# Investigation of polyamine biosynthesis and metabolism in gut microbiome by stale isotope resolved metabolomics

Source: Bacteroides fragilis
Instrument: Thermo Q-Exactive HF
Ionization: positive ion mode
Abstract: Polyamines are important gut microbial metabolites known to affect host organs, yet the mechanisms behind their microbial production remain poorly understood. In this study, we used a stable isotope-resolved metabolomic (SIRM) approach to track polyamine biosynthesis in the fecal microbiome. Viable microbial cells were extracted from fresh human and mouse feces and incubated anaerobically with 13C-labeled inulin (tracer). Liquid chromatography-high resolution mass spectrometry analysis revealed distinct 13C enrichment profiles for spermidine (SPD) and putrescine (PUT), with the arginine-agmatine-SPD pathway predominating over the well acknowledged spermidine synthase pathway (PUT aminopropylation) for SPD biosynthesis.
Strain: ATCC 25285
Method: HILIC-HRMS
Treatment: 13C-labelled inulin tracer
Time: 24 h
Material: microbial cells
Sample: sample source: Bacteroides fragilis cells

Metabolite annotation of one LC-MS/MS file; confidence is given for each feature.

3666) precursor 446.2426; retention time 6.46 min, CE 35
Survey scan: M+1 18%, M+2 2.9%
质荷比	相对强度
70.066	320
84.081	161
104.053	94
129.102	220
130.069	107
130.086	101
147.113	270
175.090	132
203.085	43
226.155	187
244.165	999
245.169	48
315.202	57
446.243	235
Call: Ion C19H36N5O5S+, likely [M+H]+ of C19H35N5O5S; structure open. (p = 0.99).
Possible structures for C19H35N5O5S [M+H]+ (probability): CSCCC(N)C(=O)NC(C)C(=O)N1CCCC1C(=O)NC(CCCCN)C(=O)O (in silico) (0.23); none of these (0.77)

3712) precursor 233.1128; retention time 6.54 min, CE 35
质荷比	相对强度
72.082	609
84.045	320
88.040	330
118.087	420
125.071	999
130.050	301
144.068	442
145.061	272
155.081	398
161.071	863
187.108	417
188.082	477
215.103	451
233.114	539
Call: Ion C9H17N2O5+, likely [M+H]+ of C9H16N2O5; structure open. (p = 0.95)

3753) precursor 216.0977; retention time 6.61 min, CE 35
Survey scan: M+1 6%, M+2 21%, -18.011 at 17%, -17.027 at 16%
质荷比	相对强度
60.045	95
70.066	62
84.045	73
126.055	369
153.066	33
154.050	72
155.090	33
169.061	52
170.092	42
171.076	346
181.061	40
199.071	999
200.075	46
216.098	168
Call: The ion is C8H14N3O4+. May be an in-source fragment. (p = 1.00)

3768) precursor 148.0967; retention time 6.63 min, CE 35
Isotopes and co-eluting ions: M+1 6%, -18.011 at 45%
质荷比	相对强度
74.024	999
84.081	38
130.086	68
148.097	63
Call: The ion is C6H14NO3+. (p = 1.00)

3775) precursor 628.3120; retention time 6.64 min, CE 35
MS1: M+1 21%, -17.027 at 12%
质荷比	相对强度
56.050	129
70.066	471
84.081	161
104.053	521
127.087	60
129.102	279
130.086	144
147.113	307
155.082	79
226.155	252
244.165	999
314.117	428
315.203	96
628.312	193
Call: Ion C27H46N7O8S+, likely [M+H]+ of C27H45N7O8S; structure open. Likely class: Polypeptides. (p = 0.90).
Possible structures for C27H45N7O8S [M+H]+ (probability): CSCCC(NC(=O)C(C)NC(=O)C1CCC(=O)N1)C(=O)NC(C)C(=O)N1CCCC1C(=O)NC(CCCCN)C(=O)O (in silico) (0.14); none of these (0.86)

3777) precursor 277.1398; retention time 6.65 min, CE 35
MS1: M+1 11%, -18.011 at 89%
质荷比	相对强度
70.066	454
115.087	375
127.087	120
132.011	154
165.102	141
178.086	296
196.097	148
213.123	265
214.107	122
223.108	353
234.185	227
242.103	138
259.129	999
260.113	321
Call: Best formula C11H20N2O6 as [M+H]+; not identified further.

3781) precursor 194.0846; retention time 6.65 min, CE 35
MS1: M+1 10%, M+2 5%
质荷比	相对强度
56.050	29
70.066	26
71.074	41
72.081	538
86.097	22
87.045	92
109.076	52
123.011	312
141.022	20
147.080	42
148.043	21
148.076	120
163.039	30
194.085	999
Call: The ion is C7H16NO3S+. This ion alone may not settle the call. (p = 0.97)

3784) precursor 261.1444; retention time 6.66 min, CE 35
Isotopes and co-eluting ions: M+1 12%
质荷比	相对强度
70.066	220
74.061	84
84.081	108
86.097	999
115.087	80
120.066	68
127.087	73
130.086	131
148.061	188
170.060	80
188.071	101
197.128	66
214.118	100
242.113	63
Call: [M+H]+ of C11H20N2O5. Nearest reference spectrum Leu-Glu, CC(C)CC(N)C(=O)NC(CCC(=O)O)C(=O)O; the fit is partial, so an isomer is as likely.

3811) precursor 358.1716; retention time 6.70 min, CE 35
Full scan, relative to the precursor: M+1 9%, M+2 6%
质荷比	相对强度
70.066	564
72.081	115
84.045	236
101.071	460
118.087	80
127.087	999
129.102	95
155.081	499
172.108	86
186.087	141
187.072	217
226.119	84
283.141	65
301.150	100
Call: Ion C14H24N5O6+, likely [M+H]+ of C14H23N5O6; structure open. (p = 1.00).
Possible structures for C14H23N5O6 [M+H]+ (probability): NCC(=O)N1CCCC1C(=O)NC(CCC(N)=O)C(=O)NCC(=O)O (in silico) (0.18); none of these (0.82)

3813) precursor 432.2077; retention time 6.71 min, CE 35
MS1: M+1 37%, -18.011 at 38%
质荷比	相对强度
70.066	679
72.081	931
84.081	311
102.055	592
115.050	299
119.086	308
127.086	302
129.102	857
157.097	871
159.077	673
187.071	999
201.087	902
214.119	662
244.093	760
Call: Ion C17H30N5O8+, likely [M+H]+ of C17H29N5O8; structure open. Likely class: Polypeptides. (p = 0.96).
Possible structures for C17H29N5O8 [M+H]+ (probability): CC(NC(=O)C(CCC(=O)O)NC(=O)CNC(=O)CNC(=O)C(N)C(C)C)C(=O)O (in silico) (0.12); none of these (0.88)

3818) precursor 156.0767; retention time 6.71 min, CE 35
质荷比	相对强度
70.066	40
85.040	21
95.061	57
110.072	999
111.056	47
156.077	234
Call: The ion is C6H10N3O2+. Likely class: Carboxylic acids and derivatives. (p = 1.00)

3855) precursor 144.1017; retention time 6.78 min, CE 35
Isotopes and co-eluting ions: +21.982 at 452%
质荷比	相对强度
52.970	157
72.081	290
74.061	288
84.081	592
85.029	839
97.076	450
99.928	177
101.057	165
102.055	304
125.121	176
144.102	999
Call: The ion is C7H14NO2+. (p = 0.93)

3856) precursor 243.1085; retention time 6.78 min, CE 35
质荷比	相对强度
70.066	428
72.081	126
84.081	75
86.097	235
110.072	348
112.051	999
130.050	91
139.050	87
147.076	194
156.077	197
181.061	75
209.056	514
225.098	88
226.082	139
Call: The ion is C9H15N4O4+. (p = 1.00)

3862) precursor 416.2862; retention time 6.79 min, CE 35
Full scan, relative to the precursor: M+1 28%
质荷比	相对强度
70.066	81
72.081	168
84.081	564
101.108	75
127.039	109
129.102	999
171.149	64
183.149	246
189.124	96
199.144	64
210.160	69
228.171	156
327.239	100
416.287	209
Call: Ion C19H38N5O5+, likely [M+H]+ of C19H37N5O5; structure open. Likely class: Carboxylic acids and derivatives. (p = 0.97).
Possible structures for C19H37N5O5 [M+H]+ (probability): CC(NC(=O)C(NC(=O)C(NC(=O)C(N)CCCCN)C(C)C)C(C)C)C(=O)O (in silico) (0.19); none of these (0.81)

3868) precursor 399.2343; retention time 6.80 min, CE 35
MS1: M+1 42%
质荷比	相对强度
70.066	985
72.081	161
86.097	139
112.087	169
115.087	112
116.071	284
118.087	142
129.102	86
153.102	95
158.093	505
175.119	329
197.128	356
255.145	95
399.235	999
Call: Ion C17H31N6O5+, likely [M+H]+ of C17H30N6O5; structure open. Likely class: Polypeptides. (p = 0.92).
Possible structures for C17H30N6O5 [M+H]+ (probability): Pyroglutamylisoleucylarginine, CCC(C)C(NC(=O)C1CCC(=O)N1)C(=O)NC(CCCN=C(N)N)C(=O)O (0.21); CC(C)CC(NC(=O)C1CCC(=O)N1)C(=O)NC(CCCN=C(N)N)C(=O)O (0.13); none of these (0.66)

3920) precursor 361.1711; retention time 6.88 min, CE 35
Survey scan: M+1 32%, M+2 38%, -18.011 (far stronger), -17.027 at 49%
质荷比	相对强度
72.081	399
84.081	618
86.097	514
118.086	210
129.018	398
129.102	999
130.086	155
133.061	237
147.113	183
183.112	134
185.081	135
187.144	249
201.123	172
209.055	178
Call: Ion C14H25N4O7+, likely [M+H]+ of C14H24N4O7; structure open. (p = 0.91)

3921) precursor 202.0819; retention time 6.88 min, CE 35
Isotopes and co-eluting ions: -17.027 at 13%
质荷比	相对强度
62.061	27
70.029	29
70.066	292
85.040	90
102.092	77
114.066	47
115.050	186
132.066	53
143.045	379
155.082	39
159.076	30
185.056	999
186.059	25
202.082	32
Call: The ion is C7H12N3O4+. (p = 1.00)

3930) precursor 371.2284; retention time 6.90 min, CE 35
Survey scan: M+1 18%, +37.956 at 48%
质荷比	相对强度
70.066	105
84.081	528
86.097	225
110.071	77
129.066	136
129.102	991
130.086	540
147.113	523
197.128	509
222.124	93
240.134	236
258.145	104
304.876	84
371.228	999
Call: The ion is C17H31N4O5+. (p = 1.00).
Possible structures (probability): Pyroglutamylisoleucyllysine, CCC(C)C(NC(=O)C1CCC(=O)N1)C(=O)NC(CCCCN)C(=O)O as [M+H]+ (0.21); PyroGlu-Leu-Lys, CC(C)CC(NC(=O)C1CCC(=O)N1)C(=O)NC(CCCCN)C(=O)O as [M+H]+ (0.07); glutamylisoleucyllysine, CCC(C)C(NC(=O)C(N)CCC(=O)O)C(=O)NC(CCCCN)C(=O)O as [M+H-H2O]+ (0.04); glutamylleucyllysine, CC(C)CC(NC(=O)C(N)CCC(=O)O)C(=O)NC(CCCCN)C(=O)O as [M+H-H2O]+ (0.04); none of these (0.64)

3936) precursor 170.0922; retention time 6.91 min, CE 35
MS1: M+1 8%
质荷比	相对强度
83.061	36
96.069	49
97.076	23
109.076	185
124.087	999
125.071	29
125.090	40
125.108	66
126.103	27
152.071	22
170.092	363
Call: C7H11N3O2, seen as [M+H]+. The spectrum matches 1-Methyl-L-histidine, Cn1cnc(CC(N)C(=O)O)c1 (MSI level 2). Ambiguous: 3-methylhistidine (Cn1cncc1CC(N)C(=O)O) fits too. Class: Carboxylic acids and derivatives.

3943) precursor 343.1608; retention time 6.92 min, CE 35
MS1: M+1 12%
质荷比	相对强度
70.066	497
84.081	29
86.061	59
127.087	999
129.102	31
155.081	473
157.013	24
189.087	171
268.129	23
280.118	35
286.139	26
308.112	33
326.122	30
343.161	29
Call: Ion C14H23N4O6+, likely [M+H]+ of C14H22N4O6; structure open. Likely class: Carboxylic acids and derivatives. (p = 0.99).
Possible structures for C14H22N4O6 [M+H]+ (probability): NCC(=O)N1CCCC1C(=O)N1CC(O)CC1C(=O)NCC(=O)O (in silico) (0.20); none of these (0.80)

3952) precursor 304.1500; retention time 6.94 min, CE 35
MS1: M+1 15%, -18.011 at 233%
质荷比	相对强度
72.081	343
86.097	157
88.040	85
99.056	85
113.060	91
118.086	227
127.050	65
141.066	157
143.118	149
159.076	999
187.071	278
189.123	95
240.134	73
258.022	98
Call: Ion C12H22N3O6+, likely [M+H]+ of C12H21N3O6; structure open. (p = 0.98)

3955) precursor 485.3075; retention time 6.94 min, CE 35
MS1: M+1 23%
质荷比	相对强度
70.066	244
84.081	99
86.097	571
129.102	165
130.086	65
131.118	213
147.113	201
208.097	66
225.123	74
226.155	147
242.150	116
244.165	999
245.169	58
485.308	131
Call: Ion C22H41N6O6+, likely [M+H]+ of C22H40N6O6; structure open. Likely class: Polypeptides. (p = 0.97).
Possible structures for C22H40N6O6 [M+H]+ (probability): CCC(C)C(N)C(=O)NC(CCC(N)=O)C(=O)N1CCCC1C(=O)NC(CCCCN)C(=O)O (in silico) (0.17); CC(C)CC(N)C(=O)NC(CCC(N)=O)C(=O)N1CCCC1C(=O)NC(CCCCN)C(=O)O (in silico) (0.03); none of these (0.80)

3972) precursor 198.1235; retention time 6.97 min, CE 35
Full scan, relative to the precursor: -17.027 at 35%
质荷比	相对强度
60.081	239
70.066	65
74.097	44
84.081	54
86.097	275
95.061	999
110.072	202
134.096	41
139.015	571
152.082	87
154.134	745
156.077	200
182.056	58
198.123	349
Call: The ion is C9H16N3O2+. (p = 0.98)

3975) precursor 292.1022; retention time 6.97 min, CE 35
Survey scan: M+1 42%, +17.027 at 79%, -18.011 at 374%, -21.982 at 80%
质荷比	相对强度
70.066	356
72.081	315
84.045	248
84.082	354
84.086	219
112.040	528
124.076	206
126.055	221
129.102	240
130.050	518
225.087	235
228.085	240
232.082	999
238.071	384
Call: No annotation.

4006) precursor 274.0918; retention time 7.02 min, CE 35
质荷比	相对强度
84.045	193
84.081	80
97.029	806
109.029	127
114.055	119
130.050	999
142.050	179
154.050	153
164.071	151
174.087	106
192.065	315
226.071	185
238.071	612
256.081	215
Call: The ion is C11H16NO7+. Likely class: Carboxylic acids and derivatives. (p = 0.99).
Possible structures for C11H17NO8 [M+H-H2O]+ (probability): N-Fructosyl pyroglutamate, O=C(O)C1CCC(=O)N1CC1(O)OC(CO)C(O)C1O (0.12); O=C(O)C1CCC(=O)N1CC1(O)OCC(O)C(O)C1O (0.07); O=C(CN1C(=O)CCC1C(=O)O)C(O)C(O)C(O)CO (0.04); none of these (0.77)

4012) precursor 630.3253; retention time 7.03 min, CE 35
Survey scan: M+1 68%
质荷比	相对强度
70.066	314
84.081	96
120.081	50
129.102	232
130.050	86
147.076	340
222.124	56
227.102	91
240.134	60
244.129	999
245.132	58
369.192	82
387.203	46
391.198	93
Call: Ion C30H44N7O8+, likely [M+H]+ of C30H43N7O8; structure open. Likely class: Polypeptides. (p = 0.99).
Possible structures for C30H43N7O8 [M+H]+ (probability): NCCCCC(NC(=O)C1CCC(=O)N1)C(=O)NC(Cc1ccccc1)C(=O)N1CCCC1C(=O)NC(CCC(N)=O)C(=O)O (in silico) (0.23); none of these (0.77)

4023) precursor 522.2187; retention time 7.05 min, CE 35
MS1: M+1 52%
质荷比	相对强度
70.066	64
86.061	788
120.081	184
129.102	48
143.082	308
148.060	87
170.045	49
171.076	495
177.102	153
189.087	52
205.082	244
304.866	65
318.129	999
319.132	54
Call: Ion C23H32N5O9+, likely [M+H]+ of C23H31N5O9; structure open. Likely class: Carboxylic acids and derivatives. (p = 0.98).
Possible structures for C23H31N5O9 [M+H]+ (probability): NCC(=O)NC(Cc1ccccc1)C(=O)N1CC(O)CC1C(=O)NCC(=O)NC(CCC(=O)O)C(=O)O (in silico) (0.20); none of these (0.80)

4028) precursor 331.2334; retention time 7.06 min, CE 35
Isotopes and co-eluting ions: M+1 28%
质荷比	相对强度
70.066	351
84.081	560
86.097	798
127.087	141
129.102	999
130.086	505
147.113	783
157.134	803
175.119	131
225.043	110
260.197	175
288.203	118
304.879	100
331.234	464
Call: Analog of isoleucylisoleucyllysine (CCC(C)C(N)C(=O)NC(C(=O)NC(CCCCN)C(=O)O)C(C)CC); mass difference -42.0470, -C3H6. (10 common, 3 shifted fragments) Ion C15H31N4O4+, neutral C15H30N4O4. The formula is firmer than the structure.

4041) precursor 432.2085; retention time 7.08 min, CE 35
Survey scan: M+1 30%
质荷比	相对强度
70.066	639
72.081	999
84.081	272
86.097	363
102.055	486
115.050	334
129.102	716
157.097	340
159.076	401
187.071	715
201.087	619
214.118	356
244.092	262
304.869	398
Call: Ion C17H30N5O8+, likely [M+H]+ of C17H29N5O8; structure open. Likely class: Polypeptides. (p = 0.93).
Possible structures for C17H29N5O8 [M+H]+ (probability): CC(NC(=O)C(CCC(=O)O)NC(=O)CNC(=O)CNC(=O)C(N)C(C)C)C(=O)O (in silico) (0.12); none of these (0.88)

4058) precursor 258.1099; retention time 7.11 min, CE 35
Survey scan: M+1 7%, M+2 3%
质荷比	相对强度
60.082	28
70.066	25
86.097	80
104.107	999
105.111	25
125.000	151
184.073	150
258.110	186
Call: Glycero-3-phosphocholine, C8H21NO6P, [M]+, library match (level 2). SMILES C[N+](C)(C)CCOP(=O)(O)OCC(O)CO
